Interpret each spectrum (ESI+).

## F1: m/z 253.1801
strong (>30%): 85.065 [C5H9O+] 111.080 [C7H11O+] 125.096 [C8H13O+]
medium (5-30%): 93.070 [C7H9+] 97.065 [C6H9O+] 99.044 [C5H7O2+] 107.086 [C8H11+] 133.101 [C10H13+] 159.117 [C12H15+ (loss of C3H10O3)] 177.127 [C12H17O+ (loss of C3H8O2)] 217.159 [C15H21O+ (loss of 2 H2O)] 235.133 235.169 [C15H23O2+ (loss of H2O)] 253.180 [precursor]
Which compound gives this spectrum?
The ion is C15H25O3+. Observed at 363 s.

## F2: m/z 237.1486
strong (>30%): 173.132 [C13H17+ (loss of CH2O2 + H2O)] 177.127 [C12H17O+ (loss of C2H4O2)] 191.143 [C13H19O+ (loss of CH2O2)] 219.138 [C14H19O2+ (loss of H2O)] 237.148 [precursor]
medium (5-30%): 107.085 [C8H11+] 131.085 [C10H11+] 145.101 [C11H13+ (loss of C3H8O3)] 149.096 [C10H13O+ (loss of C4H8O2)] 159.117 [C12H15+ (loss of C2H6O3)] 177.091 [C11H13O2+ (loss of C3H8O)] 181.049 191.106 [C12H15O2+ (loss of C2H6O)] 219.104
Annotation?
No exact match. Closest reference: parthenolide, C=C1C(=O)OC2C1CCC(C)=CCCC1(C)OC21 ([M+H]+ 249.1485), shifted by -12.0000 (-C). So [M+H]+ of C14H20O3. The link is tentative. Observed at 356 s.

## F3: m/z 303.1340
strong (>30%): 257.128 [C15H17N2O2+ (loss of CH2O2)] 285.123 [C16H17N2O3+ (loss of H2O)]
medium (5-30%): 219.022 229.134 [C14H17N2O+ (loss of C2H2O3)] 243.113 [C14H15N2O2+ (loss of C2H4O2)] 303.134 [precursor]
weak (<5%): 212.107 [C14H14NO+ (loss of C2H5NO3)] 214.124 215.082 [C12H11N2O2+ (loss of C4H8O2)] 228.089 229.098 240.102 242.102 259.144
Which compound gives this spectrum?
The ion is C16H19N2O4+. Observed at 356 s.

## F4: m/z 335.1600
strong (>30%): 257.128 [C15H17N2O2+ (loss of C2H6O3)] 303.134 [C16H19N2O4+ (loss of CH4O)]
medium (5-30%): 229.134 [C14H17N2O+] 259.144 [C15H19N2O2+ (loss of C2H4O3)] 285.123 [C16H17N2O3+ (loss of CH6O2)]
weak (<5%): 214.123
Annotation?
Ion C17H23N2O5+, likely [M+H]+ of C17H22N2O5; structure open. Observed at 350 s.

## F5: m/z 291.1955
strong (>30%): 95.049 [C6H7O+] 99.044 [C5H7O2+] 137.096 [C9H13O+] 163.112 [C11H15O+] 273.185 [C18H25O2+ (loss of H2O)]
medium (5-30%): 109.065 [C7H9O+] 121.101 133.101 [C10H13+] 135.080 [C9H11O+] 159.080 [C11H11O+] 189.127 [C13H17O+] 191.143 [C13H19O+] 255.174 [C18H23O+ (loss of 2 H2O)] 291.199 [precursor]
Annotation?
The ion is C18H27O3+. Observed at 367 s.

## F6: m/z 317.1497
strong (>30%): 229.134 [C14H17N2O+ (loss of C3H4O3)] 289.154 [C16H21N2O3+ (loss of CO)] 317.149 [precursor]
medium (5-30%): 148.076 [C9H10NO+] 166.086 [C9H12NO2+] 194.081 [C10H12NO3+] 216.126 [C13H16N2O+•] 257.091 [C14H13N2O3+ (loss of C3H8O)] 257.128 [C15H17N2O2+ (loss of C2H4O2)] 271.107 [C15H15N2O3+ (loss of C2H6O)] 271.144 [C16H19N2O2+ (loss of CH2O2)] 299.135
weak (<5%): 285.123 [C16H17N2O3+ (loss of CH4O)] 299.098
Identity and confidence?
Ion C17H21N2O4+, likely [M+H]+ of C17H20N2O4; structure open. Observed at 347 s.

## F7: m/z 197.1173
strong (>30%): 109.101 [C8H13+ (loss of C3H4O3)] 137.096 [C9H13O+ (loss of C2H4O2)] 179.107 [C11H15O2+ (loss of H2O)] 197.117 [precursor]
medium (5-30%): 93.070 [C7H9+] 95.085 [C7H11+] 107.085 [C8H11+ (loss of C3H6O3)] 109.065 [C7H9O+ (loss of C4H8O2)] 119.085 [C9H11+ (loss of C2H6O3)] 133.101 [C10H13+ (loss of CH2O2 + H2O)] 135.117 [C10H15+ (loss of CH2O3)] 151.112 [C10H15O+ (loss of CH2O2)] 155.107 [C9H15O2+ (loss of C2H2O)] 161.096 [C11H13O+ (loss of 2 H2O)]
Best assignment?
Ion C11H17O3+, likely [M+H]+ of C11H16O3; structure open. Observed at 331 s.
Possible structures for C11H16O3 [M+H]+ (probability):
- Loliolide, CC1(C)CC(O)CC2(C)OC(=O)C=C12, p=0.29
- none of these, p=0.71

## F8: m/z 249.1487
strong (>30%): 95.049 [C6H7O+] 119.086 [C9H11+] 145.101 [C11H13+] 147.080 [C10H11O+] 189.127 [C13H17O+ (loss of C2H4O2)] 193.086 [C11H13O3+ (loss of C4H8)] 203.106 [C13H15O2+ (loss of C2H6O)] 231.138 [C15H19O2+ (loss of H2O)] 249.149 [precursor]
medium (5-30%): 105.070 [C8H9+] 171.117 [C13H15+ (loss of C2H6O3)] 185.132 [C14H17+ (loss of CH2O2 + H2O)] 203.143 [C14H19O+ (loss of CH2O2)] 213.127 [C15H17O+ (loss of 2 H2O)]
What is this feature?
Level 4: C15H21O3+. Observed at 367 s.

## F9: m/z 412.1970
strong (>30%): 331.154 [C19H23O5+ (loss of CH7NO3)] 349.165 [C19H25O6+ (loss of CH5NO2)] 359.149 [C20H23O6+ (loss of 2 H2O + NH3)] 377.160 [C20H25O7+ (loss of H2O + NH3)] 395.172
medium (5-30%): 95.049 [C6H7O+] 109.065 [C7H9O+] 165.091 [C10H13O2+] 271.133 [C17H19O3+] 285.149 [C18H21O3+] 289.143 [C17H21O4+] 313.144 [C19H21O4+ (loss of CH9NO4)] 317.139 [C18H21O5+ (loss of C2H9NO3)] 377.121
Best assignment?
Ion C20H30NO8+, likely [M+NH4]+ of C20H26O8; structure open. Observed at 349 s.

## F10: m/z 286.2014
strong (>30%): 85.028 [C4H5O2+] 286.201 [precursor]
medium (5-30%): 125.096 [C8H13O+] 157.049 [C7H9O4+] 227.128 [C12H19O4+ (loss of C3H9N)]
weak (<5%): 97.101 143.106 144.102
Best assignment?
The ion is C15H28NO4+. Class: Fatty Acyls. Observed at 342 s.

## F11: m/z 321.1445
strong (>30%): 257.129 [C15H17N2O2+ (loss of CH2O2 + H2O)] 258.113 [C15H16NO3+ (loss of CH5NO2)] 260.128 [C15H18NO3+ (loss of CH3NO2)] 303.132 304.118 [C16H18NO5+ (loss of NH3)]
medium (5-30%): 164.070 [C9H10NO2+] 187.111 [C13H15O+] 200.143 [C14H18N+] 275.130 278.139 [C15H20NO4+ (loss of HNCO)] 285.121 286.108 [C16H16NO4+ (loss of H2O + NH3)] 289.154 303.163
Best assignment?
The ion is C16H21N2O5+. Observed at 327 s.

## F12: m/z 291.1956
strong (>30%): 215.143 [C15H19O+ (loss of C3H8O2)] 233.154 [C15H21O2+ (loss of C3H6O)]
medium (5-30%): 95.049 [C6H7O+] 99.044 [C5H7O2+] 107.086 [C8H11+] 121.101 135.080 [C9H11O+] 145.101 [C11H13+] 149.096 [C10H13O+] 151.099 189.127 [C13H17O+] 193.122 [C12H17O2+ (loss of C6H10O)] 273.122 273.185 [C18H25O2+ (loss of H2O)]
Annotation?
The ion is C18H27O3+. Observed at 340 s.

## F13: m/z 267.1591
strong (>30%): 109.065 [C7H9O+] 125.096 [C8H13O+] 151.075 [C9H11O2+] 161.096 [C11H13O+] 175.112 [C12H15O+ (loss of C3H8O3)] 179.070 [C10H11O3+ (loss of C5H12O)] 189.127 [C13H17O+ (loss of C2H6O3)] 207.101 [C12H15O3+ (loss of C3H8O)] 217.122 [C14H17O2+ (loss of CH6O2)] 231.138 [C15H19O2+ (loss of 2 H2O)] 235.133 [C14H19O3+ (loss of CH4O)] 249.112 249.148 [C15H21O3+ (loss of H2O)] 267.158 [precursor]
What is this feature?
The ion is C15H23O4+. Observed at 343 s.

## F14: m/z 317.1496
strong (>30%): 229.134 [C14H17N2O+ (loss of C3H4O3)] 256.121 [C15H16N2O2+•] 257.129 [C15H17N2O2+ (loss of C2H4O2)] 271.144 [C16H19N2O2+ (loss of CH2O2)] 285.124 [C16H17N2O3+ (loss of CH4O)] 289.154 [C16H21N2O3+ (loss of CO)] 299.138 317.146 [precursor]
medium (5-30%): 148.076 [C9H10NO+] 152.070 [C8H10NO2+] 240.131 255.113 [C15H15N2O2+ (loss of C2H6O2)] 255.149 [C16H19N2O+ (loss of CH2O3)] 299.099
What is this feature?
Ion C17H21N2O4+, likely [M+H]+ of C17H20N2O4; structure open. Observed at 360 s.

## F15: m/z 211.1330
strong (>30%): 95.049 [C6H7O+] 99.044 [C5H7O2+]
medium (5-30%): 93.070 [C7H9+] 105.034 [C7H5O+] 107.086 [C8H11+] 109.065 [C7H9O+] 109.101 [C8H13+] 133.101 [C10H13+ (loss of C2H6O3)] 135.080 [C9H11O+ (loss of C3H8O2)] 149.060 [C9H9O2+ (loss of C3H10O)] 151.112 [C10H15O+ (loss of C2H4O2)] 153.091 [C9H13O2+ (loss of C3H6O)] 169.122 [C10H17O2+ (loss of C2H2O)] 193.122 [C12H17O2+ (loss of H2O)]
Identity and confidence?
The ion is C12H19O3+. Observed at 347 s.

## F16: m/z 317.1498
strong (>30%): 148.076 [C9H10NO+] 166.086 [C9H12NO2+] 194.081 [C10H12NO3+]
medium (5-30%): 136.076 [C8H10NO+] 174.091 [C11H12NO+] 176.070 [C10H10NO2+] 229.134 [C14H17N2O+ (loss of C3H4O3)] 257.129 [C15H17N2O2+ (loss of C2H4O2)] 271.144 [C16H19N2O2+ (loss of CH2O2)] 299.139 [C17H19N2O3+ (loss of H2O)]
weak (<5%): 132.081 134.060 [C8H8NO+] 289.154 [C16H21N2O3+ (loss of CO)] 317.146
Identity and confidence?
Ion C17H21N2O4+, likely [M+H]+ of C17H20N2O4; structure open. Observed at 353 s.
Possible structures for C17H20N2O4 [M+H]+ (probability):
- Cc1c(C=O)[nH]c(Cc2[nH]c(C=O)c(C)c2CCC(=O)O)c1C (in silico), p=0.13
- Cc1c(C=O)[nH]c(Cc2[nH]c(C=O)c(CCC(=O)O)c2C)c1C (in silico), p=0.03
- none of these, p=0.84

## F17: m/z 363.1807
strong (>30%): 345.170 [C20H25O5+ (loss of H2O)] 363.179 [precursor]
medium (5-30%): 81.070 [C6H9+] 85.065 [C5H9O+] 95.086 [C7H11+] 107.086 [C8H11+] 109.065 [C7H9O+] 257.154 [C17H21O2+] 272.117 299.164 [C19H23O3+ (loss of CH2O2 + H2O)] 317.175 [C19H25O4+ (loss of CH2O2)] 327.159 [C20H23O4+ (loss of 2 H2O)] 331.159 345.133
Which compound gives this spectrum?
Ion C20H27O6+, likely [M+H]+ of C20H26O6; structure open. Observed at 367 s.

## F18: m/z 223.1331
strong (>30%): 107.085 [C8H11+] 145.101 [C11H13+ (loss of C2H6O3)] 163.112 [C11H15O+ (loss of C2H4O2)] 167.070 [C9H11O3+ (loss of C4H8)] 205.122 [C13H17O2+ (loss of H2O)] 223.132 [precursor]
medium (5-30%): 119.085 [C9H11+] 121.101 125.060 [C7H9O2+ (loss of C6H10O)] 159.117 [C12H15+ (loss of CH2O2 + H2O)] 163.075 [C10H11O2+ (loss of C3H8O)] 165.091 [C10H13O2+ (loss of C3H6O)] 177.127 [C12H17O+ (loss of CH2O2)] 181.122 [C11H17O2+ (loss of C2H2O)]
Annotation?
The ion is C13H19O3+. Observed at 364 s.

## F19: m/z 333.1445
strong (>30%): 255.113 [C15H15N2O2+ (loss of C2H6O3)] 283.108 [C16H15N2O3+ (loss of CH6O2)] 301.118 [C16H17N2O4+ (loss of CH4O)]
medium (5-30%): 227.118 [C14H15N2O+] 241.097 [C14H13N2O2+ (loss of C3H8O3)]
weak (<5%): 210.091 212.110 240.088 257.129 [C15H17N2O2+ (loss of C2H4O3)]
Annotation?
The ion is C17H21N2O5+. Observed at 361 s.

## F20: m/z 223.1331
strong (>30%): 107.085 [C8H11+] 145.101 [C11H13+ (loss of C2H6O3)] 163.112 [C11H15O+ (loss of C2H4O2)] 167.070 [C9H11O3+ (loss of C4H8)] 177.127 [C12H17O+ (loss of CH2O2)] 205.122 [C13H17O2+ (loss of H2O)] 223.132 [precursor]
medium (5-30%): 97.065 [C6H9O+] 119.085 [C9H11+] 121.101 125.060 [C7H9O2+ (loss of C6H10O)] 159.117 165.091 181.122
What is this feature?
Level 3: related to the [M+H-H2O]+ ion of 2-(6-hydroxy-6-methyloctyl)-2H-furan-5-one, CCC(C)(O)CCCCCC1C=CC(=O)O1, with +O -H2 (+13.9793 Da). That gives C13H19O3+. The scaffold is a hypothesis. Observed at 358 s.

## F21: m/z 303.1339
strong (>30%): 257.129 [C15H17N2O2+ (loss of CH2O2)]
medium (5-30%): 229.134 [C14H17N2O+ (loss of C2H2O3)] 285.123 [C16H17N2O3+ (loss of H2O)] 303.134 [precursor]
weak (<5%): 173.071 212.107 214.123 259.144 [C15H19N2O2+ (loss of CO2)]
Best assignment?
The ion is C16H19N2O4+. Observed at 350 s.

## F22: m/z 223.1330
strong (>30%): 83.086 [C6H11+] 107.086 [C8H11+] 125.096 [C8H13O+ (loss of C5H6O2)] 163.112 [C11H15O+ (loss of C2H4O2)] 181.122 205.122 [C13H17O2+ (loss of H2O)] 223.132 [precursor]
medium (5-30%): 97.028 [C5H5O2+] 119.086 [C9H11+] 121.101 135.117 [C10H15+ (loss of C3H4O3)] 145.101 [C11H13+ (loss of C2H6O3)] 147.080 [C10H11O+ (loss of C3H8O2)] 159.117
Which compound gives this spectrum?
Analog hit: 2-(6-hydroxy-6-methyloctyl)-2H-furan-5-one | CCC(C)(O)CCCCCC1C=CC(=O)O1 | [M+H-H2O]+ | delta +13.9793 | +O -H2. That gives C13H19O3+. The scaffold is a hypothesis. Observed at 344 s.

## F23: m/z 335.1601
strong (>30%): 257.128 [C15H17N2O2+ (loss of C2H6O3)] 285.123 [C16H17N2O3+ (loss of CH6O2)] 303.134 [C16H19N2O4+ (loss of CH4O)]
medium (5-30%): 229.134 [C14H17N2O+] 243.113 [C14H15N2O2+ (loss of C3H8O3)]
weak (<5%): 212.107 215.082 229.098
What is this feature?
Ion C17H23N2O5+, likely [M+H]+ of C17H22N2O5; structure open. Observed at 356 s.

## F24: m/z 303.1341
strong (>30%): 257.129 [C15H17N2O2+ (loss of CH2O2)] 268.162 271.108 [C15H15N2O3+ (loss of CH4O)] 303.133 [precursor]
medium (5-30%): 95.085 [C7H11+] 99.044 [C5H7O2+] 137.096 [C9H13O+] 210.121 228.104 229.135 243.113 [C14H15N2O2+ (loss of C2H4O2)] 250.152 272.115 285.122 [C16H17N2O3+ (loss of H2O)]
What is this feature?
The ion is C16H19N2O4+. Observed at 327 s.

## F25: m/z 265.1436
strong (>30%): 123.044 [C7H7O2+] 201.127 [C14H17O+ (loss of CH2O2 + H2O)] 229.122 [C15H17O2+ (loss of 2 H2O)] 247.133 [C15H19O3+ (loss of H2O)] 265.144 [precursor]
medium (5-30%): 107.086 [C8H11+] 139.039 [C7H7O3+] 145.101 [C11H13+] 173.132 [C13H17+ (loss of C2H4O4)] 187.112 [C13H15O+ (loss of C2H6O3)] 201.091 [C13H13O2+ (loss of C2H8O2)] 211.112 [C15H15O+ (loss of 3 H2O)] 219.138 [C14H19O2+ (loss of CH2O2)] 247.097
What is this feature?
Ion C15H21O4+, likely [M+H]+ of C15H20O4; structure open. Class: Prenol lipids. Observed at 364 s.

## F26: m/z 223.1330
strong (>30%): 83.086 [C6H11+] 97.028 [C5H5O2+] 107.085 [C8H11+] 119.085 [C9H11+] 125.096 [C8H13O+ (loss of C5H6O2)] 147.080 [C10H11O+ (loss of C3H8O2)] 159.117 [C12H15+ (loss of CH2O2 + H2O)] 163.112 [C11H15O+ (loss of C2H4O2)] 181.122 [C11H17O2+ (loss of C2H2O)] 187.112 [C13H15O+ (loss of 2 H2O)] 205.122 [C13H17O2+ (loss of H2O)] 223.133 [precursor]
medium (5-30%): 149.060 [C9H9O2+ (loss of C4H10O)] 163.075 [C10H11O2+ (loss of C3H8O)]
What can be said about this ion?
The ion is C13H19O3+. Observed at 338 s.

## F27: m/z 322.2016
strong (>30%): 158.096 [C11H12N+] 304.190 [C18H26NO3+ (loss of H2O)] 322.202 [precursor]
medium (5-30%): 146.096 [C10H12N+] 176.107 [C11H14NO+] 189.151 [C13H19N+•] 190.159 [C13H20N+] 202.159 [C14H20N+] 214.159 [C15H20N+] 226.159 [C16H20N+ (loss of C2H8O4)] 230.118 232.170 [C15H22NO+ (loss of C3H6O3)] 244.169 [C16H22NO+ (loss of C2H6O3)] 248.128 [C14H18NO3+ (loss of C4H10O)]
Annotation?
The ion is C18H28NO4+. Observed at 354 s.

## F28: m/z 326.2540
strong (>30%): 117.091 [C6H13O2+] 309.227 [C15H33O6+ (loss of NH3)]
medium (5-30%): 99.080 [C6H11O+] 115.075 [C6H11O2+] 161.096 [C11H13O+] 165.091 [C10H13O2+] 175.133 [C9H19O3+] 193.143 [C9H21O4+] 233.175 [C12H25O4+ (loss of C3H11NO2)] 263.128 273.185 291.123 291.196 309.133
What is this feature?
Ion C15H36NO6+, likely [M+NH4]+ of C15H32O6; structure open. Class: Organooxygen compounds. Observed at 332 s.

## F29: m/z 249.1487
strong (>30%): 93.070 [C7H9+] 95.049 [C6H7O+] 97.065 [C6H9O+] 109.065 [C7H9O+] 131.085 [C10H11+] 135.080 [C9H11O+] 143.085 [C11H11+] 145.101 [C11H13+] 171.117 [C13H15+ (loss of C2H6O3)] 173.096 [C12H13O+ (loss of C3H8O2)] 189.127 [C13H17O+ (loss of C2H4O2)] 191.106 [C12H15O2+ (loss of C3H6O)] 231.138 [C15H19O2+ (loss of H2O)] 249.148 [precursor]
Best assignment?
The ion is C15H21O3+. Observed at 359 s.

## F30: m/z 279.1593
strong (>30%): 219.138 [C14H19O2+ (loss of C2H4O2)] 279.159 [precursor]
medium (5-30%): 185.081 [C9H13O4+ (loss of C7H10)] 261.148 [C16H21O3+ (loss of H2O)]
weak (<5%): 95.086 111.080 [C7H11O+] 135.080 159.117 167.070 201.127 215.143 233.116 233.153 243.138
What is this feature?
The ion is C16H23O4+. Observed at 365 s.

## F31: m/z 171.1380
strong (>30%): 93.070 [C7H9+ (loss of C3H10O2)] 95.085 [C7H11+ (loss of C3H8O2)] 97.065 [C6H9O+ (loss of C4H10O)] 107.085 [C8H11+ (loss of C2H8O2)] 135.117 [C10H15+ (loss of 2 H2O)]
medium (5-30%): 79.054 [C6H7+ (loss of C4H12O2)] 81.070 [C6H9+ (loss of C4H10O2)] 109.101 [C8H13+ (loss of C2H6O2)] 153.127 [C10H17O+ (loss of H2O)] 171.138 [precursor]
weak (<5%): 83.086 111.080 123.117
Identity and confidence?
The ion is C10H19O2+. Observed at 339 s.

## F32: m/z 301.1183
strong (>30%): 241.097 [C14H13N2O2+ (loss of C2H4O2)] 255.113 [C15H15N2O2+ (loss of CH2O2)] 283.108 [C16H15N2O3+ (loss of H2O)]
medium (5-30%): 125.096 [C8H13O+] 213.103 [C13H13N2O+ (loss of C3H4O3)] 226.074 [C13H10N2O2+•] 227.119 [C14H15N2O+ (loss of C2H2O3)] 229.097 [C13H13N2O2+ (loss of C3H4O2)] 240.089 [C14H12N2O2+•] 269.128 283.062 301.117 [precursor]
weak (<5%): 205.122 221.117
What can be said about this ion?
The ion is C16H17N2O4+. Observed at 351 s.

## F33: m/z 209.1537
strong (>30%): 93.070 [C7H9+] 99.044 [C5H7O2+] 99.080 [C6H11O+] 107.085 [C8H11+] 109.065 [C7H9O+] 109.101 [C8H13+] 133.101 [C10H13+ (loss of C3H8O2)] 149.096 [C10H13O+ (loss of C3H8O)] 153.091 [C9H13O2+ (loss of C4H8)] 163.112 [C11H15O+ (loss of C2H6O)] 173.132 [C13H17+ (loss of 2 H2O)] 191.106 191.143 [C13H19O+ (loss of H2O)] 209.153 [precursor]
What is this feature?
Ion C13H21O2+, likely [M+H]+ of C13H20O2; structure open. Observed at 365 s.

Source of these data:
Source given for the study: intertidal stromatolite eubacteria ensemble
MS platform: Q Exactive
This injection: method: C18 reverse phase, positive ESI, Q Exactive; site: S10; setting: stromatolite barrage pool; extract: methanol (100%); material: pool water (dissolved organic matter)
Data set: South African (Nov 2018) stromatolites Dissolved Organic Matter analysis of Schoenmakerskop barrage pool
